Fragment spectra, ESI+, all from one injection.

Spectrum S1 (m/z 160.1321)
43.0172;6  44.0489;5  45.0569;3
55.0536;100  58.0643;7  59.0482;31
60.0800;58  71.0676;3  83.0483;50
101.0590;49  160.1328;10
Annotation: Losses: C3H9N (trimethylamine) to 101.0590. Diagnostic: 60.0800 protonated trimethylamine, 58.0643 dimethyliminium. Putatively 5-Aminovaleric acid betaine (C8H18NO2, [M]+): C[N+](C)(C)CCCCC(=O)O. Compound class: Fatty Acyls. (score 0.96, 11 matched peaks). Observed at 6.2 min.

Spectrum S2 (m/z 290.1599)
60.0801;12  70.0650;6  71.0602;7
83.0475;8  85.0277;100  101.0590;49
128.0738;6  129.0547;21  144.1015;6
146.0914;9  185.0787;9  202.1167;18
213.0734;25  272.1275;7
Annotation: Likely formula C13H23NO6 ([M+H]+, ion C13H24NO6+). Class: Fatty Acyls. Observed at 6.2 min.

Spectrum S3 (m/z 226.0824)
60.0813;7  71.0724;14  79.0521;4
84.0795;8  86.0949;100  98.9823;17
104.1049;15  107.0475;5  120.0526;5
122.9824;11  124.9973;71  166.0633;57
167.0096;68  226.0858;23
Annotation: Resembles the [M+H]+ spectrum of Phosphocholine (C[N+](C)(C)CCOP(=O)([O-])O, m/z 184.0733); the precursor differs by +C2H2O. That gives C7H16NO5P ([M+H]+). The link is tentative. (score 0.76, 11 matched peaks). Observed at 6.2 min.

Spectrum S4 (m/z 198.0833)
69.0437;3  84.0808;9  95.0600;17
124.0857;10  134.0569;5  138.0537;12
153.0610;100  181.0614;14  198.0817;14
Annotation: Peaks explained: 153.0610 C5H10N2NaO2+, 95.0600 C5H7N2+. Likely formula C6H13N3O3 ([M+Na]+, ion C6H13N3NaO3+). Class: Carboxylic acids and derivatives. Observed at 6.2 min.
Chance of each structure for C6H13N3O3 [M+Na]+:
- 27% Citrulline, NC(=O)NCCCC(N)C(=O)O
- 73% something else

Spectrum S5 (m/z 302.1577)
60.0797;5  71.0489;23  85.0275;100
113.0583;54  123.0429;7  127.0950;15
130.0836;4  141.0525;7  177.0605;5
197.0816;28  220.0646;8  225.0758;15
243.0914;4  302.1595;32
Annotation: CAR 7:2;O2, C14H23NO6, [M+H]+; acylcarnitine by its class-specific fragments. Observed at 6.2 min.

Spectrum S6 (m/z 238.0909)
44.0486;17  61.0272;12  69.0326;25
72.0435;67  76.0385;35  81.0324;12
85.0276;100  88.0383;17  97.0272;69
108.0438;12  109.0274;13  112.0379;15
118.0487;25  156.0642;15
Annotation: Likely formula C8H15NO7 ([M+H]+, ion C8H16NO7+). Observed at 6.2 min.
Chance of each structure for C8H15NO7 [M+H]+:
- 18% O=C(O)CNC1OC(CO)C(O)C(O)C1O
- 4% O=C(O)CNC(CO)C(=O)C(O)C(O)CO (in silico)
- 4% N-(1-deoxy-fructopyranos-1-yl)glycine betaine, O=C(O)CNCC1(O)OCC(O)C(O)C1O
- 74% something else

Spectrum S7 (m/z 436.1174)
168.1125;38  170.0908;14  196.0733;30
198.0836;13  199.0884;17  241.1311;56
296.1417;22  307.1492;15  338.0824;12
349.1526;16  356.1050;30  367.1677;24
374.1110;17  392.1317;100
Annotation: No annotation. Observed at 6.2 min.

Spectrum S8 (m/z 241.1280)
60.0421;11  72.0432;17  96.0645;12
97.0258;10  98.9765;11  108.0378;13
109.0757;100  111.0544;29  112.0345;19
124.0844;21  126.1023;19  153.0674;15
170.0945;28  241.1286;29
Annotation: Peaks explained: 111.0544 C5H7N2O+, 109.0757 C6H9N2+. [M+H]+ of C10H16N4O3. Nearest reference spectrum Anserine, Cn1cncc1CC(N=C(O)CCN)C(=O)O; the fit is partial, so an isomer is as likely. Belongs to Peptidomimetics. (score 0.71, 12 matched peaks) Possibly an in-source product of S7. Observed at 6.2 min.

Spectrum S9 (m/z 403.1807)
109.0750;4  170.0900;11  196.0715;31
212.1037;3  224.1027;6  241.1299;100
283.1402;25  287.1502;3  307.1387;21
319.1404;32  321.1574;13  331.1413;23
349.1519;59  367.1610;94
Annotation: Likely formula C16H26N4O8 ([M+H]+, ion C16H27N4O8+). Observed at 6.2 min.
Chance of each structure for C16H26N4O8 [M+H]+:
- 23% Cn1cncc1CC(NC(=O)CCNCC(=O)C(O)C(O)C(O)CO)C(=O)O (in silico)
- 77% something else

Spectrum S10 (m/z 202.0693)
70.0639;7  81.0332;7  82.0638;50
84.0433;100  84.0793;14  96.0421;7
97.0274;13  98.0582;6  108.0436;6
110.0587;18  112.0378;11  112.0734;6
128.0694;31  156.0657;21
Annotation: Ion formula probably C8H12NO5+. Class: Carboxylic acids and derivatives. Observed at 6.2 min.
Chance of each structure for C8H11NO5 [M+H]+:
- 7% 1-(1-carboxyethyl)-5-oxopyrrolidine-2-carboxylic acid, CC(C(=O)O)N1C(=O)CCC1C(=O)O
- 7% 1-(1-carboxyethyl)-5-oxopyrrolidine-3-carboxylic acid, CC(C(=O)O)N1CC(C(=O)O)CC1=O
- 86% something else

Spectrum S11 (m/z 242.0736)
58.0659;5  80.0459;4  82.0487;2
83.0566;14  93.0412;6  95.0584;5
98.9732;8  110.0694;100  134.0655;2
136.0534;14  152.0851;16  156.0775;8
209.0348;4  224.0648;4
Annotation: Likely formula C9H11N3O5 ([M+H]+, ion C9H12N3O5+). Class: Carboxylic acids and derivatives. Observed at 6.2 min.
Chance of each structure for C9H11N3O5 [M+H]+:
- 22% O=C(O)CC(=O)NC(Cc1cnc[nH]1)C(=O)O (in silico)
- 78% something else

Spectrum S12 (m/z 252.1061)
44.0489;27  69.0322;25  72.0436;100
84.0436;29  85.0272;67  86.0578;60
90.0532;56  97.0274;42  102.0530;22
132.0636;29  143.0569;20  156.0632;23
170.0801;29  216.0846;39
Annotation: Fragments: 86.0578 C4H8NO+, 85.0272 C4H5O2+, 72.0436 C3H6NO+. Likely formula C9H17NO7 ([M+H]+, ion C9H18NO7+). Observed at 6.2 min.

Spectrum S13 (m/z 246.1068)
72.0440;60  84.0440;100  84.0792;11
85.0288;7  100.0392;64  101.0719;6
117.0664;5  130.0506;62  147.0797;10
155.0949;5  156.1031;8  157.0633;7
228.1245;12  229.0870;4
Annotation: Main product ions: 130.0506 C5H8NO3+, 100.0392 C4H6NO2+, 85.0288 C4H5O2+, 84.0792 C5H10N+, 84.0440 C4H6NO+, 72.0440 C3H6NO+. Likely formula C9H15N3O5 ([M+H]+, ion C9H16N3O5+). Class: Carboxylic acids and derivatives. Observed at 6.3 min.

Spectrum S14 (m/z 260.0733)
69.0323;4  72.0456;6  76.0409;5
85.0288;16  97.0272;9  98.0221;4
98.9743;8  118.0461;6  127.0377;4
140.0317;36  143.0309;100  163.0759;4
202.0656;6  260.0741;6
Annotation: Likely formula C8H15NO7 ([M+Na]+, ion C8H15NNaO7+). This ion alone may not settle the call. Observed at 6.3 min.

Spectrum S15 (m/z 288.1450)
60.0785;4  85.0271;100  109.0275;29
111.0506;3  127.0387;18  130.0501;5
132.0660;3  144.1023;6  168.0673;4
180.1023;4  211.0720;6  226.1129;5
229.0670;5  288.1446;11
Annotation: Ion formula C13H22NO6+; adduct and structure open. Class: Fatty Acyls. Observed at 6.3 min.

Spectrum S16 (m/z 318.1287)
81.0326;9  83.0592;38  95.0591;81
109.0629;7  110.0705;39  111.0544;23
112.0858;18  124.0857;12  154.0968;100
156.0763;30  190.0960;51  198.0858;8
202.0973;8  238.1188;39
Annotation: Fragment formulas: 190.0960 C10H12N3O+, 154.0968 C7H12N3O+, 110.0705 C5H8N3+, 95.0591 C5H7N2+. Likely formula C12H19N3O7 ([M+H]+, ion C12H20N3O7+). Class: Carboxylic acids and derivatives. Observed at 6.3 min.
Chance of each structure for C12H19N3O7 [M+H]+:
- 14% O=CC(NC(Cc1cnc[nH]1)C(=O)O)C(O)C(O)C(O)CO (in silico)
- 4% O=C(O)C(Cc1cnc[nH]1)NC1OC(CO)C(O)C(O)C1O
- 82% something else

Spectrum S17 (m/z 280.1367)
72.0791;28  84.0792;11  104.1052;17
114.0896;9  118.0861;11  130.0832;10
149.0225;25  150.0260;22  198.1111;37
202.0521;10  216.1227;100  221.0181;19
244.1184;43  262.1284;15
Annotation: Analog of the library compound (CC(C)(C)C(N)C(=O)OCC(=O)C(O)C(O)C(O)CO); mass difference -14.0157, -CH2. That gives C11H21NO7 ([M+H]+). The formula is firmer than the structure. Observed at 6.3 min.

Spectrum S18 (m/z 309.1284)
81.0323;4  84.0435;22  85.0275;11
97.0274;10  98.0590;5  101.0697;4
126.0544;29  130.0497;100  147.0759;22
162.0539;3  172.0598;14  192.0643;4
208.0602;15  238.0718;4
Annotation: Likely formula C11H20N2O8 ([M+H]+, ion C11H21N2O8+). Class: Carboxylic acids and derivatives. Observed at 6.3 min.
Chance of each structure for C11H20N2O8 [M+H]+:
- 12% NC(=O)CCC(NCC1(O)OCC(O)C(O)C1O)C(=O)O
- 10% NC(=O)CCC(NCC(=O)C(O)C(O)C(O)CO)C(=O)O
- 9% NC(=O)CCC(NC(C=O)C(O)C(O)C(O)CO)C(=O)O (in silico)
- 5% NC(=O)CCC(NC1OC(CO)C(O)C(O)C1O)C(=O)O
- 64% something else

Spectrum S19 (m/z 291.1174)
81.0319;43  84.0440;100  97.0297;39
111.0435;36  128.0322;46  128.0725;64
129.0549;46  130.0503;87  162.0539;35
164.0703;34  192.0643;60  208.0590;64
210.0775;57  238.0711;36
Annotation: Peaks explained: 208.0590 C10H10NO4+, 192.0643 C10H10NO3+, 130.0503 C5H8NO3+, 84.0440 C4H6NO+. Ion formula C11H19N2O7+; adduct and structure open. Class: Carboxylic acids and derivatives. Observed at 6.3 min.
Chance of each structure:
- 23% Chrysopine, NC(=O)CCC1NCC2(OCC(O)C(O)C2O)OC1=O as [M+H]+
- 22% NC(=O)CCC(NCC(=O)C(O)C(O)C(O)CO)C(=O)O as [M+H-H2O]+
- 55% something else

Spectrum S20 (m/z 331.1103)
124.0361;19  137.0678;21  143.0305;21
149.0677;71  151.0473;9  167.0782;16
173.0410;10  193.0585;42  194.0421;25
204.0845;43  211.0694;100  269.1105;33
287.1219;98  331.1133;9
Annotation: Likely formula C11H20N2O8 ([M+Na]+, ion C11H20N2NaO8+). Class: Carboxylic acids and derivatives. Observed at 6.3 min.
Chance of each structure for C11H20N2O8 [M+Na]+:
- 18% NC(=O)CCC(NC(C=O)C(O)C(O)C(O)CO)C(=O)O (in silico)
- 82% something else

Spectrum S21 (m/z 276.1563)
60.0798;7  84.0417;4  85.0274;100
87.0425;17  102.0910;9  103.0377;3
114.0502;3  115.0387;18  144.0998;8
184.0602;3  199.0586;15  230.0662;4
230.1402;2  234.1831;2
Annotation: C16H22NO3+ fits the precursor and fragments; [M+H]+ of C16H21NO3. Structure not assigned. Observed at 6.4 min.

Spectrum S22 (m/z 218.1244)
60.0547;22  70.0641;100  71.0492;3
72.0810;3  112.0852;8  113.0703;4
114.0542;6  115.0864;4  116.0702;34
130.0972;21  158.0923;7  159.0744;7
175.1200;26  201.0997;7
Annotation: Likely formula C7H15N5O3 ([M+H]+, ion C7H16N5O3+). Class: Carboxylic acids and derivatives. Observed at 6.4 min.
Chance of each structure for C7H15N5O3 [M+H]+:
- 13% carbamoyl 2-amino-5-(diaminomethylideneamino)pentanoate, NC(=O)OC(=O)C(N)CCCN=C(N)N
- 9% NC(=O)NC(CCCN=C(N)N)C(=O)O
- 78% something else

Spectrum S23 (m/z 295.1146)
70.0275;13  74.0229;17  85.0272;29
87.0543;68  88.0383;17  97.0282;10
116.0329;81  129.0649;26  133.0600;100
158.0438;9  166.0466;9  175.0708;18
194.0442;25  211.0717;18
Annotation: Fragment formulas: 194.0442 C9H8NO4+, 133.0600 C4H9N2O3+, 129.0649 C5H9N2O2+, 116.0329 C4H6NO3+, 87.0543 C3H7N2O+, 85.0272 C4H5O2+. Likely formula C10H18N2O8 ([M+H]+, ion C10H19N2O8+). Class: Carboxylic acids and derivatives. Observed at 6.4 min.
Chance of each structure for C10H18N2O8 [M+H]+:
- 14% NC(=O)CC(NC1OC(CO)C(O)C(O)C1O)C(=O)O
- 86% something else

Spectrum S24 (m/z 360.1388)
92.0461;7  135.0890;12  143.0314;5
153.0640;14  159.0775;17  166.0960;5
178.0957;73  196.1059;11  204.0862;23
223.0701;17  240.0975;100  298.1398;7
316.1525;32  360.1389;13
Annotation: Likely formula C12H23N3O8 ([M+Na]+, ion C12H23N3NaO8+). Class: Carboxylic acids and derivatives. Observed at 6.4 min.
Chance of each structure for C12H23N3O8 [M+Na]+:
- 14% NC(=O)NCCCC(NC1OC(CO)C(O)C(O)C1O)C(=O)O
- 13% NC(=O)NCCCC(NC(C=O)C(O)C(O)C(O)CO)C(=O)O (in silico)
- 73% something else

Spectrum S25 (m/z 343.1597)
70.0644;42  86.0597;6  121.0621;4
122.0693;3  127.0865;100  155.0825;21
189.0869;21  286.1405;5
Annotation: Likely formula C14H22N4O6 ([M+H]+, ion C14H23N4O6+). Class: Carboxylic acids and derivatives. Observed at 6.5 min.
Chance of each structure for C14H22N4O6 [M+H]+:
- 20% NCC(=O)N1CCCC1C(=O)N1CC(O)CC1C(=O)NCC(=O)O (in silico)
- 80% something else

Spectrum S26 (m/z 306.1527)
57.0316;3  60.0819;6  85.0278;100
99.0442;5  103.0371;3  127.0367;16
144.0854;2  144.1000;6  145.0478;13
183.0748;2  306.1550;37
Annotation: Fragments: 145.0478 C6H9O4+, 127.0367 C6H7O3+, 85.0278 C4H5O2+. Ion formula C13H24NO7+; adduct and structure open. Class: Fatty Acyls. Observed at 6.6 min.

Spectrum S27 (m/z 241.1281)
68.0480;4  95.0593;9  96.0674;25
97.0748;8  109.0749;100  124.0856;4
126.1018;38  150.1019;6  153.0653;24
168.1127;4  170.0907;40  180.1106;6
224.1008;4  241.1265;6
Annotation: Peaks explained: 170.0907 C7H12N3O2+, 153.0653 C7H9N2O2+, 126.1018 C6H12N3+, 109.0749 C6H9N2+, 97.0748 C5H9N2+, 95.0593 C5H7N2+. Level 2: Anserine | C10H16N4O3 | [M+H]+ | Cn1cncc1CC(N=C(O)CCN)C(=O)O. Belongs to Peptidomimetics. Observed at 6.6 min.

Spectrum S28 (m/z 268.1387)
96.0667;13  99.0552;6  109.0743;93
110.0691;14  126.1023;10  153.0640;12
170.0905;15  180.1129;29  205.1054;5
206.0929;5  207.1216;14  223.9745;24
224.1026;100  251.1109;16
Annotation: Ion formula C11H18N5O3+; adduct and structure open. This ion alone may not settle the call. Observed at 6.6 min.

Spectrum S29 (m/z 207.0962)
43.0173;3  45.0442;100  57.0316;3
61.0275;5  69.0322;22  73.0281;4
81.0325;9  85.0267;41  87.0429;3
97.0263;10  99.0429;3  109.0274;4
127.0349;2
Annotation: Likely formula C7H14N2O5 ([M+H]+, ion C7H15N2O5+). Class: Organooxygen compounds. Observed at 6.7 min.
Chance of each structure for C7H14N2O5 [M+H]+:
- 7% NC=NC1OC(CO)C(O)C(O)C1O (in silico)
- 6% CN=NC1OC(CO)C(O)C(O)C1O (in silico)
- 87% something else

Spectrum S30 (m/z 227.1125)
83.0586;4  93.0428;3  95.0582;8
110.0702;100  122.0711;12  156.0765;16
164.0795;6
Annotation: Putatively Carnosine (C9H14N4O3, [M+H]+): NCCC(O)=NC(Cc1cnc[nH]1)C(=O)O. (Peptidomimetics). Observed at 6.7 min.

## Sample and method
Study design: Metabolites in vinegar were profiled by UPLC-QTOF-MS.
Preparation in this study: UPLC-QTOF-MS of vinegar, positive mode.
Method: positive mode UPLC-QTOF
Run type: pooled QC
Study: Analysis of metabolites in vinegar using UPLC-Qtof-MS
